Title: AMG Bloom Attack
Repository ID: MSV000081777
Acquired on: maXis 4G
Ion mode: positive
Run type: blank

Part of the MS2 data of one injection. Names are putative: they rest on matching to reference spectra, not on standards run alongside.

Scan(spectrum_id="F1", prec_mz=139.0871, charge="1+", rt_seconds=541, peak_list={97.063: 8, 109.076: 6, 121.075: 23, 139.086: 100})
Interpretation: Ion formula C7H11N2O+; adduct and structure open. Confidence 0.99.
Peak formulas, by exact mass: 139.086 C7H11N2O+ precursor | 121.075 C7H9N2+ loss of H2O | 109.076 C6H9N2+ loss of CH2O

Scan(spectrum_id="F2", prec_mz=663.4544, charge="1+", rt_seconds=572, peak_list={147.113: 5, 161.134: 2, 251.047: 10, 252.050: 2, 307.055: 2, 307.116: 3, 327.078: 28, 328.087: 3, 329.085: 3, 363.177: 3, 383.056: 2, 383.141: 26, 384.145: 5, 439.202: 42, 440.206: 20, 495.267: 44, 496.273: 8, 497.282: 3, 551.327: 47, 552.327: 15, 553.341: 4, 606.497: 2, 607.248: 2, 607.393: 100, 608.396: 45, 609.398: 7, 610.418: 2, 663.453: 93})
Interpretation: [M+H]+ of Tris(2,4-di-tert-butylphenyl)phosphate (C42H63O4P); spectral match. CC(C)(C)c1ccc(OP(=O)(Oc2ccc(C(C)(C)C)cc2C(C)(C)C)Oc2ccc(C(C)(C)C)cc2C(C)(C)C)c(C(C)(C)C)c1 A positional isomer or stereoisomer could give the same spectrum. Belongs to Organic acids and derivatives > Organic phosphoric acids and derivatives.
Peak formulas, by exact mass: 663.453 C42H64O4P+ precursor | 607.393 C38H56O4P+ loss of C4H8 | 551.327 C34H48O4P+ | 495.267 C30H40O4P+ | 439.202 C26H32O4P+ | 383.141 C22H24O4P+
